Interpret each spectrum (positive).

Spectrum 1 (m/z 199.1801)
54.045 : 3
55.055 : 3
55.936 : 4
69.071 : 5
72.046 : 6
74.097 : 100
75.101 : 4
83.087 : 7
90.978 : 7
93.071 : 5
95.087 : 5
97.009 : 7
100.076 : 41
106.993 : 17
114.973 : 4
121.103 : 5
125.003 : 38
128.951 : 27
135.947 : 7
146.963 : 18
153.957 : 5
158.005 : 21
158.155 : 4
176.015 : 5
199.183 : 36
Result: Likely formula C11H22N2O ([M+H]+, ion C11H23N2O+). Likely class: Organic carbonic acids and derivatives. (p = 0.92). RT = 2.3 min.
Possible structures for C11H22N2O [M+H]+ (probability): 3-cyclohexyl-1,1-diethylurea, CCN(CC)C(=O)NC1CCCCC1, p=0.36; something else, p=0.64
Peak assignments: 69.071: C5H9+; 72.046: C3H6NO+; 74.097: C4H12N+; 83.087: C6H11+; 93.071: C7H9+; 95.087: C7H11+; 100.076: C5H10NO+ (C6H13N lost); 121.103: C9H13+ (C2H10N2O lost); 158.155: C9H20NO+ (C2H3N lost); 199.183: C11H23N2O+ (precursor)

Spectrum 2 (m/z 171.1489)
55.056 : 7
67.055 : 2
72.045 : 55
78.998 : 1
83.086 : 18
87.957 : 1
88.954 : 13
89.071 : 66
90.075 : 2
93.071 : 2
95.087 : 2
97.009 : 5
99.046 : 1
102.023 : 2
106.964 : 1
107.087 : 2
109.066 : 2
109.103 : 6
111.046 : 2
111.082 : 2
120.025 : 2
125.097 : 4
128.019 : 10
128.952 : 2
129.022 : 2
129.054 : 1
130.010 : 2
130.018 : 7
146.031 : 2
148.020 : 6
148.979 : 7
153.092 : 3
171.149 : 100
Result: Likely formula C9H18N2O ([M+H]+, ion C9H19N2O+). (p = 0.90). RT = 2.6 min.
Possible structures for C9H18N2O [M+H]+ (probability): 3-Cyclohexyl-1,1-dimethylurea, CN(C)C(=O)NC1CCCCC1, p=0.49; something else, p=0.51
Peak assignments: 55.056: C4H7+; 72.045: C3H6NO+ (C6H13N lost); 83.086: C6H11+ (C3H8N2O lost); 89.071: C3H9N2O+ (C6H10 lost); 109.103: C8H13+ (CH6N2O lost); 125.097: C8H13O+ (CH6N2 lost); 171.149: C9H19N2O+ (precursor)

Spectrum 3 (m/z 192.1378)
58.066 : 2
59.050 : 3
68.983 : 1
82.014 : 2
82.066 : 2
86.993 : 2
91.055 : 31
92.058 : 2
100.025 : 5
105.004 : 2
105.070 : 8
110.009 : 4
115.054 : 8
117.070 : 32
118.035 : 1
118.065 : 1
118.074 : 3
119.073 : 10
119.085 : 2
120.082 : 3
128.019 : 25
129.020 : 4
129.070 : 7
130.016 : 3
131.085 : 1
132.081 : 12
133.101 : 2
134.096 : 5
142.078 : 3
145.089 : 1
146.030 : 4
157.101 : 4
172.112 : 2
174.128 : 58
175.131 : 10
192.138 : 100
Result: Best ion formula, uncertain: C12H18NO+. (p = 0.78). RT = 2.9 min.
Peak assignments: 59.050: C3H7O+; 91.055: C7H7+; 105.070: C8H9+ (C4H9NO lost); 115.054: C9H7+ (C3H11NO lost); 117.070: C9H9+ (C3H9NO lost); 120.082: C8H10N+ (C4H8O lost); 129.070: C10H9+ (C2H9NO lost); 132.081: C9H10N+ (C3H8O lost); 134.096: C9H12N+ (C3H6O lost); 157.101: C12H13+ (H2O + NH3 lost); 174.128: C12H16N+ (H2O lost); 192.138: C12H18NO+ (precursor)

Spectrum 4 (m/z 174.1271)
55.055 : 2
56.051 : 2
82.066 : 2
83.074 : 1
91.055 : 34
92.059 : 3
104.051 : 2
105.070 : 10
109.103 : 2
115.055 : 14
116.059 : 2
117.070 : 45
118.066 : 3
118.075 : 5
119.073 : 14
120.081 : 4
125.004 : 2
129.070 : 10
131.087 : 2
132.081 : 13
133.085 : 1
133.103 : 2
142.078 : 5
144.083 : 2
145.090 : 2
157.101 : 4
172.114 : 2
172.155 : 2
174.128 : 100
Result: Composition C12H16N+; not identified further. (p = 1.00) May be an in-source fragment of scan 3. RT = 2.9 min.
Peak assignments: 55.055: C4H7+; 82.066: C5H8N+ (C7H8 lost); 91.055: C7H7+ (C5H9N lost); 104.051: C7H6N+ (C5H10 lost); 105.070: C8H9+ (C4H7N lost); 115.055: C9H7+ (C3H9N lost); 117.070: C9H9+ (C3H7N lost); 118.066: C8H8N+ (C4H8 lost); 120.081: C8H10N+ (C4H6 lost); 129.070: C10H9+ (C2H7N lost); 132.081: C9H10N+ (C3H6 lost); 144.083: C10H10N+ (C2H6 lost); 157.101: C12H13+ (NH3 lost); 174.128: C12H16N+ (precursor)

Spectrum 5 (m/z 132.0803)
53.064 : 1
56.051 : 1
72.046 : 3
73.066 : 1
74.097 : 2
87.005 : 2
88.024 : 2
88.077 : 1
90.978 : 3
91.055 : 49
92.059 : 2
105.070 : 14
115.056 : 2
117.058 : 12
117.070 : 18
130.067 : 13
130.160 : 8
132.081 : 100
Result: Composition C9H10N+; not identified further. (p = 1.00). RT = 2.9 min.
Peak assignments: 91.055: C7H7+ (C2H3N lost); 105.070: C8H9+ (HCN lost); 132.081: C9H10N+ (precursor)

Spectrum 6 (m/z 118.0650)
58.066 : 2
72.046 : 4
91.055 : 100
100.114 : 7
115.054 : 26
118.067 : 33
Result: Composition C8H8N+; not identified further. (p = 0.98). RT = 3.0 min.
Peak assignments: 91.055: C7H7+ (HCN lost)

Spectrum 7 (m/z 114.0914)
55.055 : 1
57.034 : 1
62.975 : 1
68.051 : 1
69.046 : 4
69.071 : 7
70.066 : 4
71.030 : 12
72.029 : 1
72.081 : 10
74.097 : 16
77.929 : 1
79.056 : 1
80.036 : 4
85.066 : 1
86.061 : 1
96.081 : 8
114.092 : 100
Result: Likely formula C6H11NO ([M+H]+, ion C6H12NO+). (p = 0.98). RT = 3.1 min.
Possible structures for C6H11NO [M+H]+ (probability): Caprolactam, OC1=NCCCCC1, p=0.39; azepan-4-one, O=C1CCCNCC1, p=0.03; 2-Acetylpyrrolidine, CC(=O)C1CCCN1, p=0.03; something else, p=0.55
Peak assignments: 55.055: C4H7+ (C2H5NO lost); 57.034: C3H5O+ (C3H7N lost); 68.051: C4H6N+ (C2H6O lost); 69.071: C5H9+ (CH3NO lost); 70.066: C4H8N+ (C2H4O lost); 72.081: C4H10N+ (C2H2O lost); 79.056: C6H7+ (H2O + NH3 lost); 85.066: C5H9O+ (CH3N lost); 86.061: C4H8NO+ (C2H4 lost); 96.081: C6H10N+ (H2O lost); 114.092: C6H12NO+ (precursor)

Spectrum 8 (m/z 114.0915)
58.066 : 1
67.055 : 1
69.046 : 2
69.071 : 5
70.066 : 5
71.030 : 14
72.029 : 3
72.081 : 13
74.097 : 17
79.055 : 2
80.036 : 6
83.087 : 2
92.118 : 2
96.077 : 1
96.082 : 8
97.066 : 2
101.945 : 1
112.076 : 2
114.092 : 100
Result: Likely formula C6H11NO ([M+H]+, ion C6H12NO+). (p = 0.96). RT = 3.5 min.
Possible structures for C6H11NO [M+H]+ (probability): Caprolactam, OC1=NCCCCC1, p=0.38; azepan-4-one, O=C1CCCNCC1, p=0.03; 2-Acetylpyrrolidine, CC(=O)C1CCCN1, p=0.03; something else, p=0.56
Peak assignments: 58.066: C3H8N+ (C3H4O lost); 67.055: C5H7+ (CH5NO lost); 69.071: C5H9+ (CH3NO lost); 70.066: C4H8N+ (C2H4O lost); 72.081: C4H10N+ (C2H2O lost); 79.055: C6H7+ (H2O + NH3 lost); 96.082: C6H10N+ (H2O lost); 97.066: C6H9O+ (NH3 lost); 114.092: C6H12NO+ (precursor)

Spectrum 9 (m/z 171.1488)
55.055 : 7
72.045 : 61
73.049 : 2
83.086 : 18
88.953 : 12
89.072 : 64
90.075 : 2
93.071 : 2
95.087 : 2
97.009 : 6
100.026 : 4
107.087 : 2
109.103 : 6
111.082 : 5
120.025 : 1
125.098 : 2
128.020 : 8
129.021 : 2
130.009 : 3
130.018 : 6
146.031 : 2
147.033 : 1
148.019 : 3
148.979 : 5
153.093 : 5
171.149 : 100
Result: Likely formula C9H18N2O ([M+H]+, ion C9H19N2O+). (p = 0.90). RT = 3.5 min.
Possible structures for C9H18N2O [M+H]+ (probability): 3-Cyclohexyl-1,1-dimethylurea, CN(C)C(=O)NC1CCCCC1, p=0.49; something else, p=0.51
Peak assignments: 55.055: C4H7+; 72.045: C3H6NO+ (C6H13N lost); 83.086: C6H11+ (C3H8N2O lost); 89.072: C3H9N2O+ (C6H10 lost); 109.103: C8H13+ (CH6N2O lost); 111.082: C7H11O+ (C2H8N2 lost); 171.149: C9H19N2O+ (precursor)

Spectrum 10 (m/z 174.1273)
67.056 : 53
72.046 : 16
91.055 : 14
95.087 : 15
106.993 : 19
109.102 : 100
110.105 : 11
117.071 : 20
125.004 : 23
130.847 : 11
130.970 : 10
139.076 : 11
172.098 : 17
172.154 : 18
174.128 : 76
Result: Composition C12H16N+; not identified further. (p = 0.91). RT = 3.8 min.
Peak assignments: 67.056: C5H7+; 91.055: C7H7+ (C5H9N lost); 95.087: C7H11+ (C5H5N lost); 109.102: C8H13+ (C4H3N lost); 117.071: C9H9+ (C3H7N lost); 174.128: C12H16N+ (precursor)

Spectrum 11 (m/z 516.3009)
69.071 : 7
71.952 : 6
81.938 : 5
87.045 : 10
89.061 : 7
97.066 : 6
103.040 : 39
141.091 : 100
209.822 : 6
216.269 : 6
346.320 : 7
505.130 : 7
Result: Likely formula C22H42O12 ([M+NH4]+, ion C22H46NO12+). (p = 0.91). RT = 6.4 min.
Peak assignments: 69.071: C5H9+; 87.045: C4H7O2+; 89.061: C4H9O2+; 97.066: C6H9O+; 103.040: C4H7O3+; 141.091: C8H13O2+

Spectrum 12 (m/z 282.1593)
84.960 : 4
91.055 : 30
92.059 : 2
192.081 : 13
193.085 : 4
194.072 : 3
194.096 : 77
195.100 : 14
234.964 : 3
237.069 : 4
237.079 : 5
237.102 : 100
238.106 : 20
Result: Likely formula C17H19N3O ([M+H]+, ion C17H20N3O+). (p = 0.98). RT = 7.6 min.
Possible structures for C17H19N3O [M+H]+ (probability): CN(C)C1Cc2ccccc2N(C(N)=O)c2ccccc21 (in silico), p=0.14; something else, p=0.86
Peak assignments: 91.055: C7H7+; 192.081: C14H10N+ (C3H10N2O lost); 194.096: C14H12N+ (C3H8N2O lost); 237.102: C15H13N2O+ (C2H7N lost)

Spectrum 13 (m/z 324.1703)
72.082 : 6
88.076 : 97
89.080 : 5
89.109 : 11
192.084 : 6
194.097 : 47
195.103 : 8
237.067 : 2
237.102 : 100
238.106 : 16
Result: Likely formula C19H21N3O2 ([M+H]+, ion C19H22N3O2+). (p = 0.82). RT = 7.6 min.
Peak assignments: 72.082: C4H10N+; 88.076: C4H10NO+; 89.109: C4H13N2+; 194.097: C14H12N+; 237.102: C15H13N2O+ (C4H9NO lost)

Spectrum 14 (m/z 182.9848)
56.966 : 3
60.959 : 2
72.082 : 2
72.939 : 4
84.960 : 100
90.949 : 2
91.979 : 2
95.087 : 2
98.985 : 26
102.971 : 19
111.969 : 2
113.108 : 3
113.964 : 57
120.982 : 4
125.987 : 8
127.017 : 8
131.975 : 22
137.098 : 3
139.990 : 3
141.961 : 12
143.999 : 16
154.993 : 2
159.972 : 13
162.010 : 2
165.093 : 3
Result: No confident match or formula. RT = 7.7 min

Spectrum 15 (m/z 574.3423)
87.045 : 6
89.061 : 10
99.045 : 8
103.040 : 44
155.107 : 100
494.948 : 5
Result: Likely formula C25H48O13 ([M+NH4]+, ion C25H52NO13+). Likely class: Carboxylic acids and derivatives. (p = 0.96). RT = 7.7 min.
Peak assignments: 87.045: C4H7O2+; 89.061: C4H9O2+; 99.045: C5H7O2+; 103.040: C4H7O3+; 155.107: C9H15O2+

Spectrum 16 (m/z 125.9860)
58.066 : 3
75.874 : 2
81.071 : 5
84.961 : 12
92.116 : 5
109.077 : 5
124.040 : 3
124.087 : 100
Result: No annotation. RT = 8.0 min

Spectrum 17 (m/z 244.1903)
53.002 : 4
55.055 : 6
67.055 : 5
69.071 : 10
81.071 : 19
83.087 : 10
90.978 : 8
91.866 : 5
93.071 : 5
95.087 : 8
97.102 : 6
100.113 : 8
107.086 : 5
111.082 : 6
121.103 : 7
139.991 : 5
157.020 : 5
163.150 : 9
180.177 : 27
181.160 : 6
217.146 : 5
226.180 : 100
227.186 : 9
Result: Likely formula C13H25NO3 ([M+H]+, ion C13H26NO3+). (p = 0.94). RT = 8.1 min.
Possible structures for C13H25NO3 [M+H]+ (probability): 13-amino-13-oxotridecanoic acid, NC(=O)CCCCCCCCCCCC(=O)O (in silico), p=0.21; something else, p=0.79
Peak assignments: 53.002: C3HO+; 55.055: C4H7+; 67.055: C5H7+; 69.071: C5H9+; 81.071: C6H9+; 83.087: C6H11+; 93.071: C7H9+; 95.087: C7H11+; 97.102: C7H13+; 100.113: C6H14N+; 107.086: C8H11+; 111.082: C7H11O+; 121.103: C9H13+; 163.150: C12H19+ (CH7NO3 lost); 181.160: C12H21O+ (CH5NO2 lost); 226.180: C13H24NO2+ (H2O lost)

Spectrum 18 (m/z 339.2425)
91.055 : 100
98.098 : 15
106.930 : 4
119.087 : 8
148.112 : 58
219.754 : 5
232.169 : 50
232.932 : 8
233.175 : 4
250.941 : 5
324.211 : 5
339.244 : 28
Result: Likely formula C22H30N2O ([M+H]+, ion C22H31N2O+). (p = 0.80). RT = 8.3 min.
Peak assignments: 91.055: C7H7+; 98.098: C6H12N+; 119.087: C9H11+; 148.112: C10H14N+; 232.169: C15H22NO+; 339.244: C22H31N2O+ (precursor)

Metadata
Species named by the depositors: Law enforcement seizures, Powder
Extract: methanol
Material: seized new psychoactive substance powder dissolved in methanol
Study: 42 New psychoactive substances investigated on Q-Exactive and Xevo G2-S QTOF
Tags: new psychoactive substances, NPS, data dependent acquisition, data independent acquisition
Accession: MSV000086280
